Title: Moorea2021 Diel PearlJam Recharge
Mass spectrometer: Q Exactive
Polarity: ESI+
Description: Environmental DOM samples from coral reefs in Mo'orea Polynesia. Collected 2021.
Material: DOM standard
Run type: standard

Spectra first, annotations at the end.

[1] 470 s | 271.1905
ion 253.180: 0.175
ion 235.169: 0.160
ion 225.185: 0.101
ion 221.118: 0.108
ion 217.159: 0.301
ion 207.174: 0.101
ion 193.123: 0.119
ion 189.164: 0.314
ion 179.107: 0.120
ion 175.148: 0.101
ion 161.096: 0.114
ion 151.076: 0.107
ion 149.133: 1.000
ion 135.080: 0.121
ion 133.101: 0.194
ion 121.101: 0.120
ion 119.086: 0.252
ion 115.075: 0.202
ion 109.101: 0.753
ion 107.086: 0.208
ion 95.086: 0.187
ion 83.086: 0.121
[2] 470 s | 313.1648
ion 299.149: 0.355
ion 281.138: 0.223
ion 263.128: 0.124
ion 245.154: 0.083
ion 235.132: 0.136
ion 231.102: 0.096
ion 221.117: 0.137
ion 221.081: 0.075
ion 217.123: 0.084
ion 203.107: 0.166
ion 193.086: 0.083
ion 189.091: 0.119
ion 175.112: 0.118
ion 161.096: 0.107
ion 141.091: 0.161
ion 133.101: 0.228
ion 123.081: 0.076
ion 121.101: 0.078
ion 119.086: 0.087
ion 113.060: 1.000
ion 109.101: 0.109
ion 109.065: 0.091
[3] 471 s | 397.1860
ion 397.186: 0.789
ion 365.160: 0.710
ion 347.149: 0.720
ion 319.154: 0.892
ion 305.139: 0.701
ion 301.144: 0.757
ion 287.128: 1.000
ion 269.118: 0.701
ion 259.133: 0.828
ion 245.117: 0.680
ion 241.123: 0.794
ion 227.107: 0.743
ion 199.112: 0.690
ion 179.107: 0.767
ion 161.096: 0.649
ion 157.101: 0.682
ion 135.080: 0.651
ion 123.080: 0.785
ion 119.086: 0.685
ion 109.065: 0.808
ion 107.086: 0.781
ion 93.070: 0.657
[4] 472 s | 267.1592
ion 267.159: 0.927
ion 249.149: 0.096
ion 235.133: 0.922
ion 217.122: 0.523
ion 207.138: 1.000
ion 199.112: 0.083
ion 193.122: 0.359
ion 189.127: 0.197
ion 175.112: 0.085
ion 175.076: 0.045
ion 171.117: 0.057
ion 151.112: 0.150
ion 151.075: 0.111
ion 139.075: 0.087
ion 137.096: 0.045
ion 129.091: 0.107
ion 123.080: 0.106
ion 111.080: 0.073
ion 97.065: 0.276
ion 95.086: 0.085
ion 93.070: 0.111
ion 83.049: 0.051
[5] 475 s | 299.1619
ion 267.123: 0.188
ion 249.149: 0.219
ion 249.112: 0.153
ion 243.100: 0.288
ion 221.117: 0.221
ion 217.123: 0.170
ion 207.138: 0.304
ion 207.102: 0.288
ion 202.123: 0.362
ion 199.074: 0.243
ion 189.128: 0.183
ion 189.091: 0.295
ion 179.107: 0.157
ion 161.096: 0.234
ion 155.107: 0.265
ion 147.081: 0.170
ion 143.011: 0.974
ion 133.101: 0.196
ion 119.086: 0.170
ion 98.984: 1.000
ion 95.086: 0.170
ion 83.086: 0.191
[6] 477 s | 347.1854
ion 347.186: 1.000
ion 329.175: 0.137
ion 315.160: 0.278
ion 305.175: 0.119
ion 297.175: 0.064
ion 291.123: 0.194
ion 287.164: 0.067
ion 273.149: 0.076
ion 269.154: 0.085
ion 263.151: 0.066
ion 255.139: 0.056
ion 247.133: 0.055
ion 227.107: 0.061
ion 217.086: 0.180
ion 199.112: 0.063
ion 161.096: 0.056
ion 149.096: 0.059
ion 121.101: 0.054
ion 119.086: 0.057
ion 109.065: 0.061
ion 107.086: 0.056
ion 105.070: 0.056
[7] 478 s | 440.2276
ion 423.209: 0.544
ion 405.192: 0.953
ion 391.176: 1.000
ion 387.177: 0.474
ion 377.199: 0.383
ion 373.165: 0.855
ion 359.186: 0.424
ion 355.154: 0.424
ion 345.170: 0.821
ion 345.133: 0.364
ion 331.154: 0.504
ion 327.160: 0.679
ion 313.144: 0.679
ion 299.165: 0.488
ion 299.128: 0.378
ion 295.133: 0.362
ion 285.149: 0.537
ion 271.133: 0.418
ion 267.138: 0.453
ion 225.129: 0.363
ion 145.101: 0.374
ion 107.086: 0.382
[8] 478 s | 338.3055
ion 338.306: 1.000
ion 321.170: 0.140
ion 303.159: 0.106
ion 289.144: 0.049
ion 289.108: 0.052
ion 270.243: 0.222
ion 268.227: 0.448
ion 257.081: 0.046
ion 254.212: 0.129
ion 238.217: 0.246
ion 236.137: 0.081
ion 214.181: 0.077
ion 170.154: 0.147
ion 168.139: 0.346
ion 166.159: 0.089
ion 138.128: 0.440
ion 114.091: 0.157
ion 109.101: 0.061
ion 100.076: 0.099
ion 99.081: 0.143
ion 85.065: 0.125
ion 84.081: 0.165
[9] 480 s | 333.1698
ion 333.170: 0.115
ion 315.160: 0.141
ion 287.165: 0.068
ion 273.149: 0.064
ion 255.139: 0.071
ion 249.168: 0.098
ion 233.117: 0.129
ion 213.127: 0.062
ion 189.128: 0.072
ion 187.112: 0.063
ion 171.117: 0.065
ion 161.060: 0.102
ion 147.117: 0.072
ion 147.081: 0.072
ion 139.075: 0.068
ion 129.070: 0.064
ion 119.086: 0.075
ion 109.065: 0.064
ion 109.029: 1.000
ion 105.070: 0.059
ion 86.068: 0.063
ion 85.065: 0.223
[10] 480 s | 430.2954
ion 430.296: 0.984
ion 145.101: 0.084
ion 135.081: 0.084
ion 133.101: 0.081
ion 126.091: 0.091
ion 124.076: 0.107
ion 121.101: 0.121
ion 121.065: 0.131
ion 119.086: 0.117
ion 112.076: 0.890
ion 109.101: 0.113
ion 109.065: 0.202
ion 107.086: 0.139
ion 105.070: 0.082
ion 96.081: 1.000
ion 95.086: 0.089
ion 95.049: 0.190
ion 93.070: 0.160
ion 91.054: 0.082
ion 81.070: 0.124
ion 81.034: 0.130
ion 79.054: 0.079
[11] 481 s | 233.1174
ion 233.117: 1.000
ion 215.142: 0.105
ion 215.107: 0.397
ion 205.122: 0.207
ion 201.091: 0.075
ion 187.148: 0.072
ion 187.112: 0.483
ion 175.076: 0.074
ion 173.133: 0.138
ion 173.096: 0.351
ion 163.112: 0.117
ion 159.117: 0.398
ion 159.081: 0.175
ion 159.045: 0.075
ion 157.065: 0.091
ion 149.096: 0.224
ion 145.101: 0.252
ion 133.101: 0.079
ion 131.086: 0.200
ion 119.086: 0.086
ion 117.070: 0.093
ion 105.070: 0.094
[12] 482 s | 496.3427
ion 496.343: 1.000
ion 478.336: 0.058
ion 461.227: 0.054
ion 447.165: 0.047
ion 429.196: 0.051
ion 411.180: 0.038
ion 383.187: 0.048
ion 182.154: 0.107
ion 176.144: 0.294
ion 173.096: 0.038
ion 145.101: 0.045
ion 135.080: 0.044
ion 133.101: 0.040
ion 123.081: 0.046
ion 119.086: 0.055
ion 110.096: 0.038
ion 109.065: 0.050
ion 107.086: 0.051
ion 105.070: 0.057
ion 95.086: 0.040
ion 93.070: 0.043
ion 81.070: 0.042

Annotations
1 (271.1905): C15H27O4+; most likely C15H26O4 as [M+H]+. No structure assigned.
Fragment ions: 253.180 C15H25O3+ (H2O lost); 235.169 C15H23O2+ (2 H2O lost); 225.185 C14H25O2+ (CH2O2 lost); 217.159 C15H21O+ (3 H2O lost); 207.174 C14H23O+ (CH2O2 + H2O lost); 193.123 C12H17O2+ (C3H10O2 lost); 189.164 C14H21+ (CH6O4 lost); 175.148 C13H19+ (C2H8O4 lost); 149.133 C11H17+; 135.080 C9H11O+; 133.101 C10H13+; 121.101 C9H13+; 119.086 C9H11+; 115.075 C6H11O2+; 109.101 C8H13+; 107.086 C8H11+; 95.086 C7H11+; 83.086 C6H11+
2 (313.1648): C16H25O6+; most likely C16H24O6 as [M+H]+. No structure assigned. Confidence 0.93.
Fragment ions: 299.149 C15H23O6+ (CH2 lost); 281.138 C15H21O5+ (CH4O lost); 263.128 C15H19O4+ (CH6O2 lost); 235.132 C14H19O3+ (C2H6O3 lost); 231.102 C14H15O3+ (C2H10O3 lost); 221.117 C13H17O3+ (C3H8O3 lost); 217.123 C14H17O2+ (C2H8O4 lost); 203.107 C13H15O2+; 193.086 C11H13O3+; 175.112 C12H15O+; 161.096 C11H13O+; 141.091 C8H13O2+; 133.101 C10H13+; 123.081 C8H11O+; 121.101 C9H13+; 119.086 C9H11+; 113.060 C6H9O2+; 109.101 C8H13+; 109.065 C7H9O+
3 (397.1860): C20H29O8+; most likely C20H28O8 as [M+H]+. No structure assigned.
Fragment ions: 397.186 C20H29O8+ precursor; 365.160 C19H25O7+ (CH4O lost); 347.149 C19H23O6+ (CH6O2 lost); 319.154 C18H23O5+ (C2H6O3 lost); 305.139 C17H21O5+ (C3H8O3 lost); 301.144 C18H21O4+ (C2H8O4 lost); 287.128 C17H19O4+; 269.118 C17H17O3+; 259.133 C16H19O3+; 245.117 C15H17O3+; 199.112 C14H15O+; 179.107 C11H15O2+; 161.096 C11H13O+; 157.101 C12H13+; 135.080 C9H11O+; 123.080 C8H11O+; 119.086 C9H11+; 109.065 C7H9O+; 107.086 C8H11+; 93.070 C7H9+
4 (267.1592): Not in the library, but it fragments like Methyl jasmonate (CCC=CCC1C(=O)CCC1CC(=O)OC) offset by +42.0106 = +C2H2O. 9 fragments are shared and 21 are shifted. So [M+H]+ of C15H22O4. Likely change: an acetyl group added. The formula is firmer than the structure.
Fragment ions: 267.159 C15H23O4+ precursor; 249.149 C15H21O3+ (H2O lost); 235.133 C14H19O3+ (CH4O lost); 217.122 C14H17O2+ (CH6O2 lost); 207.138 C13H19O2+ (C2H4O2 lost); 193.122 C12H17O2+ (C3H6O2 lost); 189.127 C13H17O+ (C2H6O3 lost); 175.112 C12H15O+ (C3H8O3 lost); 151.112 C10H15O+; 151.075 C9H11O2+; 139.075 C8H11O2+; 137.096 C9H13O+; 123.080 C8H11O+; 111.080 C7H11O+; 97.065 C6H9O+; 95.086 C7H11+; 93.070 C7H9+; 83.049 C5H7O+
5 (299.1619): C12H28O6P+; most likely C12H27O6P as [M+H]+. No structure assigned. Likely class: Organic phosphoric acids and derivatives. Confidence 0.93.
Fragment ions: 243.100 C8H20O6P+ (C4H8 lost); 199.074 C6H16O5P+; 179.107 C11H15O2+; 161.096 C11H13O+; 155.107 C9H15O2+; 147.081 C10H11O+; 143.011 C2H8O5P+; 133.101 C10H13+; 119.086 C9H11+; 98.984 H4O4P+; 95.086 C7H11+; 83.086 C6H11+
6 (347.1854): Ion formula C20H27O5+; adduct and structure open.
Fragment ions: 347.186 C20H27O5+ precursor; 329.175 C20H25O4+ (H2O lost); 315.160 C19H23O4+ (CH4O lost); 305.175 C18H25O4+ (C2H2O lost); 291.123 C16H19O5+ (C4H8 lost); 287.164 C18H23O3+ (C2H4O2 lost); 273.149 C17H21O3+ (C3H6O2 lost); 269.154 C18H21O2+ (C2H6O3 lost); 255.139 C17H19O2+ (C3H8O3 lost); 247.133 C15H19O3+; 227.107 C15H15O2+; 217.086 C13H13O3+; 199.112 C14H15O+; 161.096 C11H13O+; 149.096 C10H13O+; 121.101 C9H13+; 119.086 C9H11+; 109.065 C7H9O+; 107.086 C8H11+; 105.070 C8H9+
7 (440.2276): C22H34NO8+; most likely C22H30O8 as [M+NH4]+. No structure assigned.
Fragment ions: 405.192 C22H29O7+ (H2O + NH3 lost); 391.176 C21H27O7+ (CH7NO lost); 373.165 C21H25O6+ (CH9NO2 lost); 359.186 C21H27O5+ (CH7NO3 lost); 355.154 C21H23O5+ (CH11NO3 lost); 345.170 C20H25O5+ (C2H9NO3 lost); 345.133 C19H21O6+ (C3H13NO2 lost); 331.154 C19H23O5+; 327.160 C20H23O4+; 313.144 C19H21O4+; 299.165 C19H23O3+; 295.133 C19H19O3+; 145.101 C11H13+; 107.086 C8H11+
8 (338.3055): Ion formula C21H40NO2+; adduct and structure open. Confidence 0.98.
Fragment ions: 338.306 C21H40NO2+ precursor; 270.243 C16H32NO2+ (C5H8 lost); 268.227 C16H30NO2+ (C5H10 lost); 254.212 C15H28NO2+ (C6H12 lost); 238.217 C15H28NO+; 214.181 C12H24NO2+; 170.154 C10H20NO+; 168.139 C10H18NO+; 166.159 C11H20N+; 138.128 C9H16N+; 114.091 C6H12NO+; 109.101 C8H13+; 100.076 C5H10NO+; 99.081 C6H11O+; 85.065 C5H9O+; 84.081 C5H10N+
9 (333.1698): Ion formula C19H25O5+; adduct and structure open. Confidence 1.00.
Fragment ions: 333.170 C19H25O5+ precursor; 315.160 C19H23O4+ (H2O lost); 287.165 C18H23O3+ (CH2O2 lost); 273.149 C17H21O3+ (C2H4O2 lost); 255.139 C17H19O2+ (C2H6O3 lost); 233.117 C14H17O3+; 213.127 C15H17O+; 189.128 C13H17O+; 187.112 C13H15O+; 171.117 C13H15+; 161.060 C10H9O2+; 147.117 C11H15+; 147.081 C10H11O+; 139.075 C8H11O2+; 129.070 C10H9+; 119.086 C9H11+; 109.065 C7H9O+; 109.029 C6H5O2+; 105.070 C8H9+; 85.065 C5H9O+
10 (430.2954): Ion formula C26H40NO4+; adduct and structure open.
Fragment ions: 430.296 C26H40NO4+ precursor; 145.101 C11H13+; 135.081 C9H11O+; 133.101 C10H13+; 126.091 C7H12NO+; 124.076 C7H10NO+; 121.101 C9H13+; 121.065 C8H9O+; 119.086 C9H11+; 112.076 C6H10NO+; 109.101 C8H13+; 109.065 C7H9O+; 107.086 C8H11+; 105.070 C8H9+; 96.081 C6H10N+; 95.086 C7H11+; 95.049 C6H7O+; 93.070 C7H9+; 91.054 C7H7+; 81.070 C6H9+; 81.034 C5H5O+; 79.054 C6H7+
11 (233.1174): Ion formula C14H17O3+; adduct and structure open. Confidence 1.00.
Fragment ions: 233.117 C14H17O3+ precursor; 215.107 C14H15O2+ (H2O lost); 205.122 C13H17O2+ (CO lost); 201.091 C13H13O2+ (CH4O lost); 187.112 C13H15O+ (CH2O2 lost); 175.076 C11H11O2+ (C3H6O lost); 173.096 C12H13O+ (C2H4O2 lost); 163.112 C11H15O+ (C3H2O2 lost); 159.117 C12H15+ (C2H2O3 lost); 159.081 C11H11O+ (C3H6O2 lost); 159.045 C10H7O2+ (C4H10O lost); 157.065 C11H9O+ (C3H8O2 lost); 149.096 C10H13O+ (C4H4O2 lost); 145.101 C11H13+ (C3H4O3 lost); 133.101 C10H13+; 131.086 C10H11+; 119.086 C9H11+; 117.070 C9H9+; 105.070 C8H9+
12 (496.3427): Ion formula C31H46NO4+; adduct and structure open. Confidence 0.99.
Fragment ions: 496.343 C31H46NO4+ precursor; 182.154 C11H20NO+; 176.144 C12H18N+; 173.096 C12H13O+; 145.101 C11H13+; 135.080 C9H11O+; 133.101 C10H13+; 123.081 C8H11O+; 119.086 C9H11+; 110.096 C7H12N+; 109.065 C7H9O+; 107.086 C8H11+; 105.070 C8H9+; 95.086 C7H11+; 93.070 C7H9+; 81.070 C6H9+
